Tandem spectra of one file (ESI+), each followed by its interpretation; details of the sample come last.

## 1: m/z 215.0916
(79.0544, 6) [C6H7+]
(81.0700, 26) [C6H9+]
(83.0492, 9) [C5H7O+]
(95.0855, 11) [C7H11+]
(99.0441, 6) [C5H7O2+]
(99.0804, 4) [C6H11O+]
(105.0700, 8) [C8H9+]
(107.0856, 6) [C8H11+]
(109.0648, 100) [C7H9O+]
(111.0440, 29) [C6H7O2+]
(111.0804, 5) [C7H11O+]
(123.0804, 48)
(127.0390, 13) [C6H7O3+]
(127.0753, 14) [C7H11O2+]
(133.0647, 17) [C9H9O+]
(137.0597, 13) [C8H9O2+]
(141.0909, 29) [C8H13O2+]
(151.0753, 29) [C9H11O2+]
(155.0703, 12) [C8H11O3+]
(161.0597, 9) [C10H9O2+]
(169.0859, 84) [C9H13O3+]
(179.0701, 19) [C10H11O3+]
(197.0805, 12) [C10H13O4+]
(215.0910, 12) [C10H15O5+ precursor]
What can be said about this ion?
Composition C10H15O5+; not identified further. It comes off at 61 s.

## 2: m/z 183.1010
(81.0700, 8) [C6H9+]
(93.0699, 8) [C7H9+]
(95.0491, 21) [C6H7O+]
(95.0855, 31) [C7H11+]
(97.0648, 7) [C6H9O+]
(99.0440, 20) [C5H7O2+]
(109.0648, 23) [C7H9O+]
(109.1012, 10) [C8H13+]
(119.0855, 13) [C9H11+]
(121.1009, 5)
(123.0441, 11) [C7H7O2+]
(123.0804, 100)
(125.0597, 6) [C7H9O2+]
(127.0751, 5) [C7H11O2+]
(137.0597, 19) [C8H9O2+]
(137.0960, 27) [C9H13O+]
(141.0544, 4) [C7H9O3+]
(147.0804, 7) [C10H11O+]
(155.0704, 8) [C8H11O3+]
(155.1064, 7) [C9H15O2+]
(165.0547, 7)
(165.0909, 19) [C10H13O2+]
(183.1003, 49) [C10H15O3+ precursor]
Best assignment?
Composition C10H15O3+; not identified further. It comes off at 62 s.

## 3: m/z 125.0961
(79.0544, 53) [C6H7+]
(81.0700, 23) [C6H9+]
(83.0492, 37) [C5H7O+]
(91.0542, 6) [C7H7+]
(95.0492, 7) [C6H7O+]
(97.0648, 98) [C6H9O+]
(105.0698, 6)
(107.0491, 10)
(107.0855, 49) [C8H11+]
(125.0960, 100) [C8H13O+ precursor]
What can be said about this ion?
Composition C8H13O+; not identified further. Class: Organooxygen compounds. It comes off at 62 s.

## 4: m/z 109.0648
(79.0544, 54) [C6H7+]
(81.0700, 81) [C6H9+]
(109.0648, 100) [C7H9O+ precursor]
What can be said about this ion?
Composition C7H9O+; not identified further. It comes off at 63 s.

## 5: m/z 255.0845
(93.0699, 7) [C7H9+]
(95.0491, 6) [C6H7O+]
(107.0855, 7) [C8H11+]
(109.0647, 13) [C7H9O+]
(111.0441, 9) [C6H7O2+]
(111.0805, 6) [C7H11O+]
(119.0854, 6) [C9H11+]
(121.0646, 9) [C8H9O+]
(123.0804, 13)
(125.0596, 7) [C7H9O2+]
(135.0806, 7) [C9H11O+]
(137.0596, 7) [C8H9O2+]
(139.0753, 7) [C8H11O2+]
(149.0600, 12) [C9H9O2+]
(149.0957, 10)
(163.0756, 9) [C10H11O2+]
(167.0698, 13) [C9H11O3+]
(177.0547, 8) [C10H9O3+]
(177.0912, 10)
(181.0858, 7) [C10H13O3+]
(191.0695, 13)
(191.1065, 7)
(193.0841, 5) [C9H14NaO3+]
(195.0649, 7) [C10H11O4+]
(209.0788, 58) [C9H14NaO4+]
(237.0737, 22) [C10H14NaO5+]
(237.1121, 7)
(255.0840, 100) [C10H16NaO6+ precursor]
Annotation?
Composition C10H16NaO6+; not identified further. This ion alone may not settle the call. It comes off at 64 s.

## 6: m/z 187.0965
(79.0543, 9) [C6H7+]
(81.0699, 32) [C6H9+]
(83.0492, 12) [C5H7O+]
(85.0285, 19) [C4H5O2+]
(95.0491, 20) [C6H7O+]
(95.0855, 13) [C7H11+]
(97.0648, 100) [C6H9O+]
(99.0440, 13) [C5H7O2+]
(99.0803, 12) [C6H11O+]
(109.0648, 69) [C7H9O+]
(111.0442, 12) [C6H7O2+]
(113.0595, 15) [C6H9O2+]
(113.0959, 8) [C7H13O+]
(115.0751, 11) [C6H11O2+]
(123.0440, 13) [C7H7O2+]
(123.0804, 35)
(127.0387, 8) [C6H7O3+]
(127.0754, 27) [C7H11O2+]
(131.0856, 12)
(139.0755, 6) [C8H11O2+]
(141.0547, 30) [C7H9O3+]
(141.0911, 29) [C8H13O2+]
(151.0751, 11) [C9H11O2+]
(159.0327, 7)
(159.0805, 9)
(159.1165, 6)
(169.0859, 20) [C9H13O3+]
(187.0961, 14) [C9H15O4+ precursor]
Which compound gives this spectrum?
Composition C9H15O4+; not identified further. It comes off at 66 s.

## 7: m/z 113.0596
(85.0649, 12) [C5H9O+]
(95.0491, 88) [C6H7O+]
(95.0855, 5)
(113.0597, 100) [C6H9O2+ precursor]
Best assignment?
Composition C6H9O2+; not identified further. It comes off at 66 s.

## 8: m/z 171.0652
(77.0387, 6) [C6H5+]
(79.0544, 49) [C6H7+]
(81.0700, 14) [C6H9+]
(83.0492, 4) [C5H7O+]
(95.0491, 6) [C6H7O+]
(97.0284, 5) [C5H5O2+]
(97.0648, 18) [C6H9O+]
(107.0491, 49) [C7H7O+]
(109.0647, 14) [C7H9O+]
(111.0440, 14) [C6H7O2+]
(125.0596, 76) [C7H9O2+]
(135.0439, 100) [C8H7O2+]
(153.0546, 33) [C8H9O3+]
(171.0651, 32) [C8H11O4+ precursor]
Annotation?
C8H11O4+; most likely C8H10O4 as [M+H]+. No structure assigned. It comes off at 66 s.

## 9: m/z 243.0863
(91.0542, 11) [C7H7+]
(95.0491, 14) [C6H7O+]
(95.0854, 7) [C7H11+]
(97.0648, 6) [C6H9O+]
(107.0490, 8) [C7H7O+]
(109.0648, 22) [C7H9O+]
(123.0440, 23) [C7H7O2+]
(123.0802, 14)
(133.0283, 14) [C8H5O2+]
(137.0596, 33) [C8H9O2+]
(139.0754, 10) [C8H11O2+]
(140.0467, 100) [C7H8O3+•]
(147.0439, 7) [C9H7O2+]
(151.0751, 7) [C9H11O2+]
(153.0545, 7) [C8H9O3+]
(155.0702, 85) [C8H11O3+]
(165.0546, 28) [C9H9O3+]
(167.0705, 5) [C9H11O3+]
(179.0701, 19) [C10H11O3+]
(180.0417, 22) [C9H8O4+•]
(181.0494, 94) [C9H9O4+]
(183.0650, 6) [C9H11O4+]
(193.0495, 30) [C10H9O4+]
(195.0650, 18) [C10H11O4+]
(197.0808, 13) [C10H13O4+]
(207.0651, 32) [C11H11O4+]
(225.0757, 16) [C11H13O5+]
(243.0855, 14) [C11H15O6+ precursor]
What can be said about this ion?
Composition C11H15O6+; not identified further. Class: Organooxygen compounds. It comes off at 66 s.

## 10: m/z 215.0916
(81.0700, 9) [C6H9+]
(83.0492, 4) [C5H7O+]
(93.0699, 6) [C7H9+]
(95.0491, 4) [C6H7O+]
(99.0804, 4) [C6H11O+]
(109.0648, 39) [C7H9O+]
(111.0440, 29) [C6H7O2+]
(111.0804, 11) [C7H11O+]
(119.0492, 4) [C8H7O+]
(123.0804, 35)
(127.0389, 5) [C6H7O3+]
(127.0753, 20) [C7H11O2+]
(133.0647, 5) [C9H9O+]
(137.0596, 18) [C8H9O2+]
(141.0909, 6) [C8H13O2+]
(151.0753, 29) [C9H11O2+]
(155.0702, 7) [C8H11O3+]
(169.0859, 100) [C9H13O3+]
(179.0702, 46) [C10H11O3+]
(197.0806, 47) [C10H13O4+]
(215.0909, 14) [C10H15O5+ precursor]
Annotation?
Composition C10H15O5+; not identified further. It comes off at 67 s.

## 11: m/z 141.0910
(79.0544, 5) [C6H7+]
(81.0700, 13) [C6H9+]
(85.0649, 5) [C5H9O+]
(95.0492, 64) [C6H7O+]
(95.0855, 46) [C7H11+]
(97.0648, 100) [C6H9O+]
(99.0440, 5) [C5H7O2+]
(99.0804, 11) [C6H11O+]
(113.0597, 12) [C6H9O2+]
(113.0961, 9) [C7H13O+]
(123.0440, 6)
(123.0804, 22)
(141.0909, 21) [C8H13O2+ precursor]
Identity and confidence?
Composition C8H13O2+; not identified further. It comes off at 67 s.

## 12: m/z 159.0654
(95.0491, 40) [C6H7O+]
(113.0596, 100) [C6H9O2+]
(131.0855, 15)
(132.0806, 4)
(141.0546, 16) [C7H9O3+]
Annotation?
Composition C7H11O4+; not identified further. It comes off at 68 s.

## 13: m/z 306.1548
(83.0493, 30) [C5H7O+]
(97.0649, 6) [C6H9O+]
(99.0441, 4) [C5H7O2+]
(109.0647, 8) [C7H9O+]
(115.0753, 5) [C6H11O2+]
(123.0803, 4)
(125.0595, 5) [C7H9O2+]
(127.0389, 100) [C6H7O3+]
(137.0964, 5) [C9H13O+]
(139.0752, 7) [C8H11O2+]
(145.0495, 43) [C6H9O4+]
(165.0908, 5) [C10H13O2+]
(167.0704, 15) [C9H11O3+]
(169.0858, 14) [C9H13O3+]
(179.1065, 5) [C11H15O2+]
(185.0808, 59) [C9H13O4+]
(207.1016, 9) [C12H15O3+]
(225.1122, 11) [C12H17O4+]
(243.1227, 11) [C12H19O5+]
(289.1276, 10) [C13H21O7+]
What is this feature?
C13H24NO7+; most likely C13H20O7 as [M+NH4]+. No structure assigned. It comes off at 69 s.

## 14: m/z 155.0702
(79.0544, 10) [C6H7+]
(81.0700, 40) [C6H9+]
(83.0856, 4) [C6H11+]
(85.0649, 12) [C5H9O+]
(90.9476, 6)
(91.0543, 7) [C7H7+]
(93.0699, 18) [C7H9+]
(95.0491, 33) [C6H7O+]
(95.0855, 18)
(97.0648, 21) [C6H9O+]
(99.0440, 13) [C5H7O2+]
(109.0648, 100) [C7H9O+]
(109.1012, 17)
(111.0804, 49) [C7H11O+]
(113.0596, 9) [C6H9O2+]
(113.9636, 31)
(123.0440, 9) [C7H7O2+]
(127.0752, 10) [C7H11O2+]
(131.9742, 14)
(137.0597, 18) [C8H9O2+]
(137.0960, 8)
(140.0467, 6)
(155.0703, 63) [C8H11O3+ precursor]
What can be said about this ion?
Composition C8H11O3+; not identified further. It comes off at 69 s.

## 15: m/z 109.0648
(79.0544, 54) [C6H7+]
(81.0700, 77) [C6H9+]
(91.0542, 3) [C7H7+]
(109.0648, 100) [C7H9O+ precursor]
Annotation?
Composition C7H9O+; not identified further. It comes off at 69 s.

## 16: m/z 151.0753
(79.0544, 13) [C6H7+]
(81.0336, 6) [C5H5O+]
(81.0700, 16) [C6H9+]
(91.0542, 11) [C7H7+]
(93.0699, 13) [C7H9+]
(95.0491, 16) [C6H7O+]
(95.0855, 34) [C7H11+]
(103.0543, 3) [C8H7+]
(105.0699, 66) [C8H9+]
(107.0491, 3) [C7H7O+]
(107.0855, 25) [C8H11+]
(109.0648, 57) [C7H9O+]
(109.1011, 6)
(115.0540, 3) [C9H7+]
(123.0441, 5) [C7H7O2+]
(123.0804, 58)
(123.1168, 3)
(133.0647, 45) [C9H9O+]
(133.1007, 4)
(151.0754, 100) [C9H11O2+ precursor]
What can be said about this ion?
Composition C9H11O2+; not identified further. It comes off at 70 s.

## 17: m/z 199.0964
(79.0544, 12) [C6H7+]
(81.0700, 10) [C6H9+]
(85.0285, 14) [C4H5O2+]
(93.0699, 33) [C7H9+]
(95.0491, 100) [C6H7O+]
(95.0856, 10) [C7H11+]
(97.0648, 46) [C6H9O+]
(99.0441, 14) [C5H7O2+]
(107.0856, 34) [C8H11+]
(109.0648, 36) [C7H9O+]
(109.1012, 17) [C8H13+]
(111.0441, 21) [C6H7O2+]
(111.0804, 67) [C7H11O+]
(121.0647, 30) [C8H9O+]
(123.0441, 19) [C7H7O2+]
(123.0804, 15)
(125.0598, 30) [C7H9O2+]
(125.0960, 23) [C8H13O+]
(135.0804, 65) [C9H11O+]
(137.0960, 14) [C9H13O+]
(139.0753, 85) [C8H11O2+]
(140.0468, 21) [C7H8O3+•]
(141.0546, 12) [C7H9O3+]
(153.0548, 20) [C8H9O3+]
(153.0910, 82) [C9H13O2+]
(163.0754, 33) [C10H11O2+]
(181.0858, 48) [C10H13O3+]
(199.0957, 36) [C10H15O4+ precursor]
Identity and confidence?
Composition C10H15O4+; not identified further. It comes off at 70 s.

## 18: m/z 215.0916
(79.0544, 11) [C6H7+]
(81.0700, 36) [C6H9+]
(83.0492, 16) [C5H7O+]
(91.0541, 10) [C7H7+]
(93.0699, 26) [C7H9+]
(95.0492, 15) [C6H7O+]
(95.0855, 14) [C7H11+]
(99.0440, 7) [C5H7O2+]
(105.0698, 13) [C8H9+]
(107.0856, 17) [C8H11+]
(109.0647, 100) [C7H9O+]
(111.0440, 29) [C6H7O2+]
(111.0804, 41) [C7H11O+]
(119.0493, 14) [C8H7O+]
(123.0803, 82)
(127.0388, 20) [C6H7O3+]
(127.0752, 18) [C7H11O2+]
(133.0647, 13) [C9H9O+]
(137.0596, 54) [C8H9O2+]
(141.0908, 16) [C8H13O2+]
(151.0753, 76) [C9H11O2+]
(153.0907, 9) [C9H13O2+]
(155.0702, 36) [C8H11O3+]
(161.0595, 8) [C10H9O2+]
(169.0859, 86) [C9H13O3+]
(179.0701, 83) [C10H11O3+]
(197.0805, 56) [C10H13O4+]
(215.0904, 31) [C10H15O5+ precursor]
Best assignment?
Composition C10H15O5+; not identified further. It comes off at 73 s.

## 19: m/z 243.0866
(95.0491, 24) [C6H7O+]
(95.0854, 15) [C7H11+]
(97.0647, 18) [C6H9O+]
(99.0440, 18) [C5H7O2+]
(109.0647, 41) [C7H9O+]
(123.0438, 20) [C7H7O2+]
(123.0803, 34)
(133.0282, 14) [C8H5O2+]
(137.0596, 48) [C8H9O2+]
(137.0961, 19) [C9H13O+]
(139.0750, 13) [C8H11O2+]
(140.0466, 97) [C7H8O3+•]
(151.0753, 25) [C9H11O2+]
(155.0701, 100) [C8H11O3+]
(161.0963, 13)
(165.0546, 34) [C9H9O3+]
(167.0695, 13) [C9H11O3+]
(179.0700, 38) [C10H11O3+]
(179.1062, 13)
(180.0416, 17) [C9H8O4+•]
(181.0493, 85) [C9H9O4+]
(193.0493, 28) [C10H9O4+]
(195.0650, 18) [C10H11O4+]
(197.0805, 27) [C10H13O4+]
(207.0647, 36) [C11H11O4+]
(207.0992, 14)
(225.0753, 30) [C11H13O5+]
(243.0845, 32) [C11H15O6+ precursor]
Annotation?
Composition C11H15O6+; not identified further. Class: Organooxygen compounds. It comes off at 73 s.

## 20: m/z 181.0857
(79.0544, 8) [C6H7+]
(83.0492, 9) [C5H7O+]
(91.0542, 9)
(93.0699, 32) [C7H9+]
(95.0491, 28) [C6H7O+]
(95.0855, 4)
(97.0648, 6) [C6H9O+]
(99.0440, 32)
(107.0491, 5) [C7H7O+]
(107.0855, 23) [C8H11+]
(109.0648, 8)
(109.1011, 4) [C8H13+]
(111.0804, 13) [C7H11O+]
(117.0698, 10)
(121.0647, 29) [C8H9O+]
(121.1010, 5)
(123.0440, 19) [C7H7O2+]
(123.0804, 6)
(125.0596, 8) [C7H9O2+]
(135.0803, 87) [C9H11O+]
(137.0961, 4)
(139.0752, 26) [C8H11O2+]
(145.0646, 4)
(153.0909, 15) [C9H13O2+]
(163.0753, 65) [C10H11O2+]
(163.1114, 4)
(181.0857, 100) [C10H13O3+ precursor]
Which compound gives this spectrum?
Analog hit: 3,4-dihydroxyphenylglycol | OCC(O)c1ccc(O)c(O)c1 | [M+H-H2O]+ | delta +28.0313 | +C2H4. Ion formula C10H13O3+. Treat the relationship as a lead only. Possibly an in-source product of scan 17. It comes off at 73 s.

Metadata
Species named by the depositors: Homo sapiens
MS platform: Q Exactive
Study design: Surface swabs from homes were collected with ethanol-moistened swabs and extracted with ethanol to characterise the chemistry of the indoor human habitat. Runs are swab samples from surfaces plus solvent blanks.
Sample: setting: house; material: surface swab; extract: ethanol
Project: Homechem LCMS data
